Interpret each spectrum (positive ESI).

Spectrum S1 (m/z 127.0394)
  [81.0342,11]
  [82.0633,8]
  [83.0488,187] [C5H7O+ loss of CO2]
  [84.0452,7]
  [84.9588,21]
  [89.0204,8]
  [96.0319,8]
  [98.0958,7]
  [109.0285,656] [C6H5O2+ loss of H2O]
  [110.0330,45]
  [114.0422,8]
  [117.0494,14]
  [127.0392,999] [precursor]
Annotation: Composition C6H7O3+; not identified further. Retention 39 s.

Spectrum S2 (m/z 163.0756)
  [83.0544,78]
  [84.0806,76]
  [84.9600,309]
  [103.0515,58]
  [104.9435,52]
  [105.0336,999] [C7H5O+ loss of C3H6O]
  [106.0367,235]
  [116.0789,90]
  [117.0684,81]
  [120.0801,90]
  [126.0472,87]
  [127.0353,123]
  [130.0371,87]
  [132.0059,76]
  [143.9969,83]
  [144.9649,83]
  [148.0095,69]
  [148.9509,67]
  [163.0754,659] [precursor]
Annotation: Composition C10H11O2+; not identified further. Possibly formed in the source. Retention 47 s.

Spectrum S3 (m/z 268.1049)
  [85.0300,40]
  [86.0936,41]
  [98.9659,35]
  [109.0993,48]
  [117.0552,57] [C5H9O3+]
  [119.0370,104] [C7H5NO+•]
  [123.0436,51] [C7H7O2+]
  [124.0106,35]
  [126.0913,47] [C7H12NO+]
  [127.0927,42]
  [130.9925,41]
  [135.0329,34]
  [136.0621,999] [C5H6N5+]
  [137.0457,110] [C5H5N4O+]
  [137.0654,81]
  [145.0548,64]
  [149.0566,42] [C4H9N2O4+]
  [152.0339,47] [C7H6NO3+]
  [156.1066,35]
  [159.0350,38]
  [165.0539,81]
  [169.0339,68]
  [172.0457,35]
  [173.0046,39]
  [178.1224,42]
  [178.9974,59]
  [181.0049,48]
  [181.0405,46]
  [182.0836,44]
  [193.0372,45]
  [198.9593,39]
  [222.0695,37]
  [237.0176,51]
  [242.9483,39]
  [248.0428,45]
  [268.1021,201] [precursor]
Annotation: Composition C10H14N5O4+; not identified further. Likely class: Purine nucleosides. Retention 51 s.
Possible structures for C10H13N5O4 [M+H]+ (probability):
Adenosine, Nc1ncnc2c1ncn2C1OC(CO)C(O)C1O (0.35)
2-(hydroxymethyl)-5-(2-imino-1H-purin-9-yl)oxolane-3,4-diol, N=c1nc2c(c[nH]1)ncn2C1OC(CO)C(O)C1O (0.04)
not listed (0.61)

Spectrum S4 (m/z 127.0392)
  [81.0332,21]
  [83.0483,206] [C5H7O+ loss of CO2]
  [84.0529,23]
  [84.9459,10]
  [84.9588,36]
  [89.9394,7]
  [108.9409,8]
  [109.0282,634] [C6H5O2+ loss of H2O]
  [110.0341,41]
  [127.0390,999] [precursor]
Annotation: Composition C6H7O3+; not identified further. Retention 51 s.

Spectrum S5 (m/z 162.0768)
  [81.0703,31]
  [83.0482,80]
  [84.9591,223]
  [88.0404,65]
  [90.9496,40]
  [97.9944,41]
  [98.0672,48]
  [99.0440,232] [C5H7O2+ loss of CH5NO2]
  [102.0629,35]
  [102.9703,40]
  [105.0344,334]
  [109.9581,42]
  [115.0749,40]
  [116.0737,46]
  [116.9706,45]
  [125.0344,41]
  [127.0397,720] [C6H7O3+ loss of H2O + NH3]
  [128.0434,35]
  [138.9914,94]
  [143.1296,35]
  [144.9850,30]
  [145.0496,999] [C6H9O4+ loss of NH3]
  [146.0533,51]
  [152.0484,23]
  [162.0746,162] [precursor]
Annotation: Likely formula C6H8O4 ([M+NH4]+, ion C6H12NO4+). Retention 51 s.
Possible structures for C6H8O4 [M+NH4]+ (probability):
1,1-Cyclobutanedicarboxylic acid, O=C(O)C1(C(=O)O)CCC1 (0.06)
Lactide, CC1OC(=O)C(C)OC1=O (0.05)
not listed (0.89)

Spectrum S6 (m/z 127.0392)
  [81.0338,23]
  [82.0660,8]
  [83.0493,238] [C5H7O+ loss of CO2]
  [84.0520,12]
  [84.9594,25]
  [109.0282,650] [C6H5O2+ loss of H2O]
  [110.0314,32]
  [127.0391,999] [precursor]
Annotation: Composition C6H7O3+; not identified further. Retention 52 s.

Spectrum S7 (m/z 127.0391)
  [81.0327,25] [C5H5O+ loss of CH2O2]
  [83.0483,195] [C5H7O+ loss of CO2]
  [84.9580,16]
  [109.0284,609] [C6H5O2+ loss of H2O]
  [110.0304,29]
  [127.0392,999] [precursor]
Annotation: Composition C6H7O3+; not identified further. Retention 53 s.

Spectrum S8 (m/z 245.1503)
  [82.0661,57] [C5H8N+]
  [84.0771,55]
  [84.9589,62]
  [85.0412,110]
  [86.0573,69]
  [86.0958,180] [C5H12N+]
  [87.0528,72]
  [89.0239,112] [C3H5O3+]
  [100.0752,999] [C5H10NO+]
  [101.0759,45]
  [112.0744,66]
  [115.0071,44]
  [118.0848,101]
  [129.0224,47]
  [130.0816,72]
  [132.1056,91]
  [141.1018,85] [C7H13N2O+]
  [142.1229,228] [C8H16NO+]
  [151.0333,81]
  [151.0947,45]
  [159.0019,55]
  [166.0868,147] [C9H12NO2+ loss of C2H9NO2]
  [173.0125,55]
  [177.0853,47]
  [180.1012,51] [C10H14NO2+ loss of CH7NO2]
  [183.1131,49] [C9H15N2O2+ loss of C2H6O2]
  [185.0141,65]
  [187.1083,269] [C8H15N2O3+ loss of C3H6O]
  [200.1488,58]
  [210.1127,44] [C11H16NO3+ loss of H2O + NH3]
  [212.0940,343]
  [221.0382,63]
  [228.1312,105]
  [229.1197,170] [C10H17N2O4+ loss of CH4]
  [237.0342,62]
  [245.1484,336] [precursor]
Annotation: Composition C11H21N2O4+; not identified further. Likely class: Carboxylic acids and derivatives. Retention 63 s.

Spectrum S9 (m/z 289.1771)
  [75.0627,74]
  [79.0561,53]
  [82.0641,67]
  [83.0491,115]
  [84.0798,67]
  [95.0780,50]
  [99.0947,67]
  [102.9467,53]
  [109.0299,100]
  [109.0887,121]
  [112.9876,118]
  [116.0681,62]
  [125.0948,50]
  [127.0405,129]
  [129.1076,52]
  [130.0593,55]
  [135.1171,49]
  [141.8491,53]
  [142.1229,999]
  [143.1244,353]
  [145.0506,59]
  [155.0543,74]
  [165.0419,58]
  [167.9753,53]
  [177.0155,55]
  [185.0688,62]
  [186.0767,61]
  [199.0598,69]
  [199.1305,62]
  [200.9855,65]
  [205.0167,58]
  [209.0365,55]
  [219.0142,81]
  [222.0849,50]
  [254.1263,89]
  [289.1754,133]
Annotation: No confident match or formula. Retention 63 s.

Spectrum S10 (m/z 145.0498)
  [74.9779,17]
  [80.9918,21]
  [81.0333,161] [C5H5O+ loss of CH2O2 + H2O]
  [81.0685,15]
  [83.0490,571] [C5H7O+ loss of CH2O3]
  [84.0513,17]
  [84.9595,222]
  [91.0578,21]
  [98.0619,13]
  [99.0437,999] [C5H7O2+ loss of CH2O2]
  [99.0650,33]
  [100.0491,44]
  [102.0522,15]
  [103.0194,21]
  [109.0287,34]
  [113.0309,17]
  [114.0546,11]
  [126.1025,13]
  [127.0400,253] [C6H7O3+ loss of H2O]
  [127.0796,13]
  [128.9814,19]
  [129.0949,19]
  [129.9881,18]
  [145.0500,178] [precursor]
Annotation: Composition C6H9O4+; not identified further. Retention 68 s.

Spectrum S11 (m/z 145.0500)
  [81.0332,130] [C5H5O+ loss of CH2O2 + H2O]
  [81.0684,18]
  [83.0494,339] [C5H7O+ loss of CH2O3]
  [84.0495,18]
  [84.9610,50]
  [85.0644,11]
  [98.0579,27]
  [99.0186,15]
  [99.0437,999] [C5H7O2+ loss of CH2O2]
  [100.0491,31]
  [102.0552,13]
  [102.9652,13]
  [109.0252,21]
  [118.0871,12]
  [126.9796,16]
  [127.0390,312] [C6H7O3+ loss of H2O]
  [145.0496,232] [precursor]
Annotation: Composition C6H9O4+; not identified further. Retention 70 s.

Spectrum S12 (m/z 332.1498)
  [105.0333,284] [C7H5O+ benzoyl]
  [106.0367,14]
  [109.0993,10]
  [149.0602,999] [C9H9O2+ (*CCOC(=O)c1ccccc1)]
  [150.0631,118]
  [202.0812,19]
  [211.9966,11]
  [316.1719,12]
Annotation: Diethylene glycol dibenzoate, O=C(OCCOCCOC(=O)c1ccccc1)c1ccccc1; C18H18O5, [M+NH4]+. No standard was run. Likely class: Benzene and substituted derivatives. Retention 106 s.
Possible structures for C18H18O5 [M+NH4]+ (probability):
Diethylene glycol dibenzoate, O=C(OCCOCCOC(=O)c1ccccc1)c1ccccc1 (0.97)
not listed (0.03)

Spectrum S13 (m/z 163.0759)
  [80.9635,82]
  [81.0707,64] [C6H9+ loss of C4H2O2]
  [84.9586,481]
  [85.0284,77] [C4H5O2+ loss of C6H6]
  [98.9633,41]
  [99.0799,86]
  [100.9761,57]
  [102.9690,125]
  [103.9742,64]
  [105.0335,999] [C7H5O+ loss of C3H6O]
  [106.9930,93]
  [118.0619,95]
  [118.9783,73]
  [120.9815,66]
  [128.9651,75]
  [130.9660,61]
  [143.9954,43]
  [145.0158,79]
  [163.0758,477] [precursor]
Annotation: Composition C10H11O2+; not identified further. Retention 129 s.
Possible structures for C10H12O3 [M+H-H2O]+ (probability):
2-hydroxypropyl benzoate, CC(O)COC(=O)c1ccccc1 (0.06)
3-hydroxypropyl benzoate, O=C(OCCCO)c1ccccc1 (0.04)
not listed (0.90)

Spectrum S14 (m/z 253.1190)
  [86.0926,98]
  [100.0511,114]
  [105.0341,189] [C7H5O+]
  [120.0835,664]
  [121.0821,29]
  [123.0193,40]
  [126.9512,80]
  [131.0483,101]
  [133.0553,112]
  [135.0873,128]
  [148.1104,74]
  [149.0126,85]
  [149.0598,205] [C9H9O2+]
  [163.0772,98]
  [164.1212,69]
  [166.0857,999] [C9H12NO2+ loss of C3H5NO2]
  [168.9982,50]
  [189.1016,133] [C11H13N2O+ loss of CH2O2 + H2O]
  [192.0186,120]
  [205.9906,80]
  [206.1546,35]
  [207.1117,234]
  [208.0968,61] [C11H14NO3+ loss of CH3NO]
  [220.0929,90]
  [235.0824,85]
  [235.1085,151] [C12H15N2O3+ loss of H2O]
  [236.1178,93]
  [239.0561,130]
  [243.0347,93]
Annotation: Likely formula C12H16N2O4 ([M+H]+, ion C12H17N2O4+). Likely class: Carboxylic acids and derivatives. Retention 133 s.
Possible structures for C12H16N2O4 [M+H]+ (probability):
Ser-phe, NC(CO)C(=O)NC(Cc1ccccc1)C(=O)O (0.14)
not listed (0.86)

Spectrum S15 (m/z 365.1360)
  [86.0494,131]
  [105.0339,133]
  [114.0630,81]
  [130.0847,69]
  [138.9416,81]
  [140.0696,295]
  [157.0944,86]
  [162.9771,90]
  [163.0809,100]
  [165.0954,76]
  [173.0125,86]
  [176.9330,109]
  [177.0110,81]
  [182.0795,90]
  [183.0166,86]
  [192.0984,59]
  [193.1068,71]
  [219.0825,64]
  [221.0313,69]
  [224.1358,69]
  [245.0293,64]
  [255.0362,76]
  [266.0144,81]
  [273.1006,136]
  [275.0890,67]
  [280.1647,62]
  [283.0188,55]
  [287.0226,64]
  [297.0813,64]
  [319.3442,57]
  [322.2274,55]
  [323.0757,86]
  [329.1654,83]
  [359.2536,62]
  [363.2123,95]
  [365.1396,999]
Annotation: Not annotated. Retention 134 s.

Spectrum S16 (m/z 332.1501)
  [84.0785,18]
  [88.1155,11]
  [100.0803,11]
  [105.0339,158] [C7H5O+ benzoyl]
  [106.0357,27]
  [112.0765,33]
  [128.1064,13]
  [148.9910,12]
  [149.0601,999] [C9H9O2+ (*CCOC(=O)c1ccccc1)]
  [150.0647,101]
  [155.1128,12]
  [158.0615,11]
  [215.1420,11]
  [227.1808,13]
  [316.2293,12]
Annotation: Diethylene glycol dibenzoate, O=C(OCCOCCOC(=O)c1ccccc1)c1ccccc1; C18H18O5, [M+NH4]+. No standard was run. Likely class: Benzene and substituted derivatives. Retention 135 s.
Possible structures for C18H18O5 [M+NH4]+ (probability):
Diethylene glycol dibenzoate, O=C(OCCOCCOC(=O)c1ccccc1)c1ccccc1 (0.97)
not listed (0.03)

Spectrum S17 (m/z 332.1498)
  [77.0370,22]
  [105.0328,188] [C7H5O+ benzoyl]
  [112.0744,12]
  [140.0719,18]
  [149.0598,999] [C9H9O2+ (*CCOC(=O)c1ccccc1)]
  [150.0642,108]
  [165.0322,14]
  [186.0756,25]
  [186.1079,10]
  [197.0157,11]
  [216.0650,13]
  [243.0964,11]
  [281.1481,16]
  [305.0991,11]
Annotation: Diethylene glycol dibenzoate, O=C(OCCOCCOC(=O)c1ccccc1)c1ccccc1; C18H18O5, [M+NH4]+. No standard was run. Likely class: Benzene and substituted derivatives. Retention 138 s.
Possible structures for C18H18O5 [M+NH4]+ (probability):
Diethylene glycol dibenzoate, O=C(OCCOCCOC(=O)c1ccccc1)c1ccccc1 (0.97)
not listed (0.03)

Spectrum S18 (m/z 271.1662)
  [84.0800,19]
  [86.0760,11]
  [86.0970,26]
  [93.0701,18]
  [100.0728,15]
  [108.0784,12]
  [110.0713,18]
  [110.0969,27]
  [112.0762,109] [C6H10NO+]
  [114.0942,26]
  [116.0714,90] [C5H10NO2+]
  [126.0510,12]
  [126.0911,135] [C7H12NO+]
  [128.1068,999] [C7H14NO+]
  [129.1094,73]
  [136.0762,18]
  [140.0711,37]
  [147.1091,15]
  [173.0913,22]
  [185.1296,10]
  [211.1096,11]
  [213.1201,18]
  [225.1611,58] [C12H21N2O2+ loss of CH2O2]
  [226.1058,13]
  [239.1801,11]
  [244.1594,11]
  [249.0636,11]
  [271.1663,246] [precursor]
Annotation: Likely formula C13H22N2O4 ([M+H]+, ion C13H23N2O4+). Likely class: Carboxylic acids and derivatives. Retention 147 s.

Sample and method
Source: Homo sapiens
Mass spectrometer: maXis
Preparation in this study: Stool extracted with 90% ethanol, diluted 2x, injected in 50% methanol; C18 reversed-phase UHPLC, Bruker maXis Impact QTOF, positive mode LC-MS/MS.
Clinical group: rotavirus vaccine responder
Cesarean delivery: No
Material: stool
Extract: 90% ethanol
Treatment: antibiotic use: <6 months
Data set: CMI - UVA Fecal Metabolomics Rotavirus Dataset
Tags: CMI, GNPS, Fecal, Metabolomics
